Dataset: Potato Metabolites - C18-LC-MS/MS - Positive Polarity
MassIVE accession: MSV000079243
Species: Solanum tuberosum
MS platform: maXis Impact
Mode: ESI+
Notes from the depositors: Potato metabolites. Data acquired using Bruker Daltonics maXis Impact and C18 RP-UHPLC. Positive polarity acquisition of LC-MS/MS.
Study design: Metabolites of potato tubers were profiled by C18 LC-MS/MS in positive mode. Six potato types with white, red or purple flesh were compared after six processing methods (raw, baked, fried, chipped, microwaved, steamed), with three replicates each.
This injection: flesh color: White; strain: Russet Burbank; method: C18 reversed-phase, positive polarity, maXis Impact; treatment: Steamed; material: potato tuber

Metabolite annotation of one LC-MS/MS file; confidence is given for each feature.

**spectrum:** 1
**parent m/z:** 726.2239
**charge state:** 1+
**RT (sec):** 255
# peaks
163.039(100) (C9H7O3+)|164.042(12)|355.102(15) (C16H19O9+)
Annotation: Ion C32H40NO18+, likely [M+NH4]+ of C32H36O18; structure open. Class: Organooxygen compounds.

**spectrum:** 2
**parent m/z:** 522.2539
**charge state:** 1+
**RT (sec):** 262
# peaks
118.086(6) (C5H12NO2+)|120.080(100)|121.084(9)|
165.101(45) (C9H13N2O+)|183.112(9) (C9H15N2O2+)|186.090(9) (C12H12NO+)|
229.117(17)|230.115(5)|242.080(12)|
258.106(8)|259.106(13) (C14H15N2O3+)|276.133(24)|
357.175(9) (C15H25N4O6+)|405.174(6) (C19H25N4O6+)
Annotation: Ion C24H36N5O8+, likely [M+H]+ of C24H35N5O8; structure open.
Ranked candidates for C24H35N5O8 [M+H]+: CC(C)C(NC(=O)C(CCC(=O)O)NC(=O)C(CCC(N)=O)NC(=O)C(N)Cc1ccccc1)C(=O)O (in silico): 21% | something else: 79%

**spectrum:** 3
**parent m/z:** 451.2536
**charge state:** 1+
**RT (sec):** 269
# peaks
84.081(9) (C5H10N+)|110.071(12) (C5H8N3+)|120.081(100)|
121.083(8)|129.101(11)|136.075(75)|
137.081(13)|171.148(11) (C9H19N2O+)|205.116(11) (C8H17N2O4+)|
219.149(89) (C13H19N2O+)|220.152(13)|235.143(39) (C13H19N2O2+)|
236.140(8) (C12H18N3O2+)|247.143(31) (C14H19N2O2+)
Annotation: Ion C22H35N4O6+, likely [M+H]+ of C22H34N4O6; structure open. Class: Polypeptides.
Ranked candidates for C22H34N4O6 [M+H]+: CC(C)C(NC(=O)C(N)Cc1ccccc1)C(=O)NC(C(=O)NC(CO)C(=O)O)C(C)C (in silico): 14% | something else: 86%

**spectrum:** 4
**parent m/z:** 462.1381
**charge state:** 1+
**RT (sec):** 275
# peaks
117.033(6) (C8H5O+)|124.039(32) (C6H6NO2+)|129.101(5)|
145.028(40) (C9H5O2+)|149.058(4)|177.055(100) (C10H9O3+)|
178.058(11)|321.094(7) (C16H17O7+)
Annotation: Ion C22H24NO10+, likely [M+H]+ of C22H23NO10; structure open. Class: Cinnamic acids and derivatives.
Ranked candidates for C22H23NO10 [M+H]+: COc1cc(C=CC(=O)OCC2OC(OC(=O)c3cccnc3)C(O)C(O)C2O)ccc1O (in silico): 10% | COc1cc(C=CC(=O)OCC2OC([n+]3cccc(C(=O)[O-])c3)C(O)C(O)C2O)ccc1O (in silico): 6% | something else: 84%

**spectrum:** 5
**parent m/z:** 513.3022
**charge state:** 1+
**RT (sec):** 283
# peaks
125.070(28) (C6H9N2O+)|183.149(52) (C10H19N2O+)|184.108(26) (C8H14N3O2+)|
195.077(54) (C9H11N2O3+)|199.179(21)|211.144(38) (C11H19N2O2+)|
212.103(59) (C9H14N3O3+)|220.143(39) (C12H18N3O+)|266.150(82) (C13H20N3O3+)|
291.134(22) (C15H19N2O4+)|307.177(25)|308.160(92) (C15H22N3O4+)|
325.186(100)|326.191(22)
Annotation: Ion C23H41N6O7+, likely [M+H]+ of C23H40N6O7; structure open. Class: Polypeptides.

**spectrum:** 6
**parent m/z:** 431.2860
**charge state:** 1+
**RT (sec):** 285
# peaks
120.081(6)|128.107(19) (C7H14NO+)|129.102(7)|
136.075(5) (C8H10NO+)|138.092(6) (C8H12NO+)|155.117(7) (C8H15N2O+)|
173.128(100) (C8H17N2O2+)|174.131(9)|183.113(52) (C9H15N2O2+)|
184.116(7)|201.123(42) (C9H17N2O3+)|202.126(5)|
231.169(25) (C11H23N2O3+)|282.181(12) (C14H24N3O3+)
Annotation: Ion C20H39N4O6+, likely [M+H]+ of C20H38N4O6; structure open.

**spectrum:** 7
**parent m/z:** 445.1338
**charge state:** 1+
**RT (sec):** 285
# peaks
117.033(4) (C8H5O+)|145.028(35) (C9H5O2+)|177.055(100) (C10H9O3+)|
178.057(12)
Annotation: Ion C19H25O12+, likely [M+H]+ of C19H24O12; structure open. Class: Organooxygen compounds.

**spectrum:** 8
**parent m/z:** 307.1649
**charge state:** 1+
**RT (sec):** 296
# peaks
114.092(5) (C6H12NO+ from *CCCCNC(C)=O)|117.034(29) (C8H5O+)|131.118(4) (C6H15N2O+ from *NCCCCNC(C)=O)|
145.029(100) (C9H5O2+)|146.031(11)|149.059(21) (C9H9O2+ from *C=Cc1ccc(O)c(OC)c1)|
177.055(93) (C10H9O3+ feruloyl acylium)|178.058(9)
Annotation: C16H22N2O4, seen as [M+H]+. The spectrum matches N-(4-acetamidobutyl)-3-(4-hydroxy-3-methoxyphenyl)prop-2-enamide, COc1cc(C=CC(=O)NCCCCNC(C)=O)ccc1O (MSI level 2). Isomers are not excluded. Compound class: Phenylpropanoids and polyketides > Cinnamic acids and derivatives.

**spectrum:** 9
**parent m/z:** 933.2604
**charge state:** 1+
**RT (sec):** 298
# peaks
317.063(100) (C16H13O7+)|318.068(14)|479.114(17)|
480.113(4)|771.208(14) (C37H39O18+)|772.213(8)|
933.258(9) (C43H49O23+ precursor)
Annotation: C43H49O23, seen as [M]+. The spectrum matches Petunidin-3-coumaroyl rutinoside-5-glucoside, COc1cc(-c2[o+]c3cc(O)cc(OC4OC(CO)C(O)C(O)C4O)c3cc2OC2OC(COC3OC(C)C(OC(=O)C=Cc4ccc(O)cc4)C(O)C3O)C(O)C(O)C2O)cc(O)c1O (MSI level 2). Regioisomers cannot be ruled out by MS2. (Phenylpropanoids and polyketides > Flavonoids)

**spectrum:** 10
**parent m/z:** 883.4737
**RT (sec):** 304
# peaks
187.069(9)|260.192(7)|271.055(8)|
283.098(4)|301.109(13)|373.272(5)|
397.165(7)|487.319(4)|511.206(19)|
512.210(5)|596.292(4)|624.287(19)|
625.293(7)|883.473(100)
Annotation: No confident match or formula.

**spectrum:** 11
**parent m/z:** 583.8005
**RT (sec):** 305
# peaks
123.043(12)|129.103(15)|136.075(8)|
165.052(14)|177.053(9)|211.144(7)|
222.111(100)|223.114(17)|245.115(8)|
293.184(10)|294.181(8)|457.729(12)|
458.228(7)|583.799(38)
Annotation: Unknown.

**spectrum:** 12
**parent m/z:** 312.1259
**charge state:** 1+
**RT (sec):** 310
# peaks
89.040(4) (C7H5+)|117.034(35) (C8H5O+)|145.030(100) (C9H5O2+)|
146.033(8)|149.060(19) (C9H9O2+)|177.056(78) (C10H9O3+)|
178.059(8)
Annotation: Ion formula C18H18NO4+; adduct and structure open.

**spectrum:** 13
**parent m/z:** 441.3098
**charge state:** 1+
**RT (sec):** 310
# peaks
86.098(15) (C5H12N+)|116.072(30) (C5H10NO2+)|185.166(100) (C10H21N2O+)|
186.169(10)|213.161(59) (C11H21N2O2+)|214.164(8)|
229.156(25) (C11H21N2O3+)
Annotation: Ion C22H41N4O5+, likely [M+H]+ of C22H40N4O5; structure open.

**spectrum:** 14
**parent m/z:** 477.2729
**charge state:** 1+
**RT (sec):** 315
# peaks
86.096(9) (C5H12N+)|101.072(14) (C4H9N2O+)|104.054(8) (C4H10NS+)|
136.077(8) (C8H10NO+)|157.097(96) (C7H13N2O2+)|160.080(8) (C7H14NOS+)|
173.128(10) (C8H17N2O2+)|205.100(100)|206.102(24)|
207.104(9)|217.137(19) (C10H21N2OS+)|233.095(35)|
234.098(9)|245.187(19) (C12H25N2O3+)
Annotation: Ion C21H41N4O6S+, likely [M+H]+ of C21H40N4O6S; structure open. Class: Carboxylic acids and derivatives.

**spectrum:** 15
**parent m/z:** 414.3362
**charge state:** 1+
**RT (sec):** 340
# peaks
114.090(3) (C6H12NO+)|121.100(3) (C9H13+)|126.127(3) (C8H16N+)|
147.117(4) (C11H15+)|157.101(7) (C12H13+)|159.117(4) (C12H15+)|
175.111(3) (C12H15O+)|253.195(21) (C19H25+)|254.198(4)|
271.205(14) (C19H27O+)|272.209(3)|396.326(19) (C27H42NO+)|
397.327(7)|414.337(100) (C27H44NO2+ precursor)
Annotation: Neutral formula C27H43NO2 ([M+H]+); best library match Solasodine, SMILES CC1CCC2(NC1)OC1CC3C4CC=C5CC(O)CCC5(C)C4CCC3(C)C1C2C. Isomers are not excluded. (Lipids and lipid-like molecules > Steroids and steroid derivatives)

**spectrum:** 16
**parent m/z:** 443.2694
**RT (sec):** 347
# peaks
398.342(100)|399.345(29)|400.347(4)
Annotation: No confident match or formula.

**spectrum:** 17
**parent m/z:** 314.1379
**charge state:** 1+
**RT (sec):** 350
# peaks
93.068(7)|103.055(11) (C8H7+)|117.034(27) (C8H5O+)|
121.065(64) (C8H9O+ from *CCc1ccc(O)cc1)|122.068(5)|145.029(79) (C9H5O2+)|
146.032(6)|149.060(17) (C9H9O2+ from *C=Cc1ccc(O)c(OC)c1)|177.054(100) (C10H9O3+ feruloyl acylium)|
178.058(9)
Annotation: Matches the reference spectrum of feruloyltyramine. Formula C18H19NO4, ion [M+H]+, structure COc1cc(C=CC(=O)NCCc2ccc(O)cc2)ccc1O. A positional isomer or stereoisomer could give the same spectrum. Belongs to Benzenoids / Phenols.

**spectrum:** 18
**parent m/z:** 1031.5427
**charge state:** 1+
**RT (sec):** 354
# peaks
129.054(55) (C6H9O3+)|147.066(62) (C6H11O4+)|239.091(17) (C12H15O5+)|
253.196(100) (C19H25+)|254.197(17)|271.206(59) (C19H27O+)|
293.124(20) (C12H21O8+)|397.310(26) (C27H41O2+)|415.320(49) (C27H43O3+)|
416.325(18)|725.374(16)|869.487(87) (C45H73O16+)|
870.492(49)|1031.538(55) (C51H83O21+ precursor)
Annotation: Ion formula C51H83O21+; adduct and structure open. Class: Steroids and steroid derivatives.

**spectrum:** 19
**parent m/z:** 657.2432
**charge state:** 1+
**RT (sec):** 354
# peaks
136.076(28) (C8H10NO+)|201.055(31) (C12H9O3+)|265.086(18) (C17H13O3+)|
279.230(39)|293.078(22)|307.099(46)|
323.087(26)|325.107(100) (C19H17O5+)|326.111(35)|
335.089(19)|351.085(91)|380.110(26)|
460.172(24)|486.154(25) (C28H24NO7+)
Annotation: Ion C36H37N2O10+, likely [M+H]+ of C36H36N2O10; structure open.
Ranked candidates for C36H36N2O10 [M+H]+: COc1cc(C2Oc3c(OC)cc(C=CC(=O)NCC(O)c4ccc(O)cc4)cc3C2C(=O)NCC(O)c2ccc(O)cc2)ccc1O (in silico): 20% | something else: 80%

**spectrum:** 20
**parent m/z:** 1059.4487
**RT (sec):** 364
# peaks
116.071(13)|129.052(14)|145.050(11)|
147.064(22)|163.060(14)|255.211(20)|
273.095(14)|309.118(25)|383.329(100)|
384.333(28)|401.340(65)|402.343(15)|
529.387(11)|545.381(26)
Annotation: Unknown.

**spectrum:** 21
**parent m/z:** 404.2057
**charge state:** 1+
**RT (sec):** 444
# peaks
85.029(8) (C4H5O2+)|93.070(12) (C7H9+)|94.076(5)|
99.044(7) (C5H7O2+)|103.056(5)|105.070(100) (C8H9+)|
106.074(7)|111.045(6) (C6H7O2+)|119.049(16) (C8H7O+)|
120.053(4)|121.065(73) (C8H9O+)|122.068(6)|
129.055(10) (C6H9O3+)|147.065(7) (C6H11O4+)
Annotation: Ion C22H30NO6+, likely [M+NH4]+ of C22H26O6; structure open.
Ranked candidates for C22H26O6 [M+NH4]+: Cc1ccc(C2OC3COC(c4ccc(C)cc4)OC3C(C(O)CO)O2)cc1: 47% | Cc1ccc(C2OCC(C(O)C(O)C3COC(c4ccc(C)cc4)O3)O2)cc1: 9% | Cc1ccccc1C1OC2COC(c3ccccc3C)OC2C(C(O)CO)O1: 4% | Cc1ccc(C2OCC(C3OC(c4ccc(C)cc4)OC3C(O)CO)O2)cc1: 3% | something else: 37%

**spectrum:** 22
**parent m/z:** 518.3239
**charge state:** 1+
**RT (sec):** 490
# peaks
86.097(5) (C5H12N+)|104.107(23) (C5H14NO+)|124.999(11) (C2H6O4P+)|
184.074(100) (C5H15NO4P+)|185.076(9)|258.109(5) (C8H21NO6P+)|
335.256(5) (C21H35O3+)|500.311(5) (C26H47NO6P+)|518.321(11) (C26H49NO7P+ precursor)
Annotation: Level 3: LPC 18:3 | C26H48NO7P | [M+H]+. The chain is known only by its carbons and double bonds.

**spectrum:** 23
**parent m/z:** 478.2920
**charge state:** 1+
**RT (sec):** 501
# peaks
81.073(4)|93.069(5) (C7H9+)|95.085(7) (C7H11+)|
121.103(6)|306.278(100) (C20H36NO+)|307.281(27)|
308.283(4)|337.274(40) (C21H37O3+)|338.277(9)
Annotation: LPE 18:2, C23H44NO7P, [M+H]+; lysophosphatidylethanolamine by its class-specific fragments. The chain is known only by its carbons and double bonds.

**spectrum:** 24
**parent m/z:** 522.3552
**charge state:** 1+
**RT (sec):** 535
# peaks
98.984(9) (H4O4P+)|104.108(29) (C5H14NO+)|106.115(12)|
125.000(15) (C2H6O4P+)|165.997(9)|166.066(12) (C12H8N+)|
184.073(100) (C5H15NO4P+)|185.078(13)|258.110(14) (C8H21NO6P+)|
323.223(8)|339.290(15) (C21H39O3+)|504.347(9) (C26H51NO6P+)|
505.350(9)|522.359(22) (C26H53NO7P+ precursor)
Annotation: [M+H]+ of LPC 18:1, C26H52NO7P (rule-based lipid annotation). The chain is known only by its carbons and double bonds.

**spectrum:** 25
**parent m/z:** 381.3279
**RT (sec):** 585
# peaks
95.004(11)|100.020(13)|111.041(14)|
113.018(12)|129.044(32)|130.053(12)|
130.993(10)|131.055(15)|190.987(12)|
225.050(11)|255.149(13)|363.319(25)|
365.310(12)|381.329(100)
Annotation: No annotation.

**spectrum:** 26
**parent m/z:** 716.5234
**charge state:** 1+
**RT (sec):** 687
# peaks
95.085(8) (C7H11+)|122.102(8)|125.062(7)|
135.115(11)|163.149(8) (C12H19+)|219.214(9)|
237.219(18)|265.255(8)|280.258(9)|
308.294(7) (C20H38NO+)|311.261(7)|575.507(100) (C37H67O4+)|
576.507(55) (C33H71NO4P+)|577.512(9)
Annotation: [M+H]+ of PE 34:2, C39H74NO8P (rule-based lipid annotation).

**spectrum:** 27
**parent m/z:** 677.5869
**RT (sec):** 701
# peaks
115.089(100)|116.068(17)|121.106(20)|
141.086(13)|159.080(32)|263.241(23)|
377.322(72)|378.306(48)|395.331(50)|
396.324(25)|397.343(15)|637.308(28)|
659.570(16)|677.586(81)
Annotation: No confident match or formula.

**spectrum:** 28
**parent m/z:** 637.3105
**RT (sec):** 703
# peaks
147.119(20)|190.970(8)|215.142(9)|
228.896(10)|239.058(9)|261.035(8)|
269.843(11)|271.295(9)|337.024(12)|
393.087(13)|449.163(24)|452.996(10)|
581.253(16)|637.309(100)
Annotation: Unassigned.

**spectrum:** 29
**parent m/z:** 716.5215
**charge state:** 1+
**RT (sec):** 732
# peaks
95.085(9) (C7H11+)|97.103(8)|121.103(13)|
135.113(9)|149.129(7)|219.210(10) (C16H27+)|
237.223(9) (C16H29O+)|247.246(8)|265.256(13)|
280.264(7) (C18H34NO+)|311.258(7) (C19H35O3+)|575.502(100) (C37H67O4+)|
576.508(60) (C33H71NO4P+)|577.510(18)
Annotation: phosphatidylethanolamine; PE 34:2; C39H74NO8P; [M+H]+.
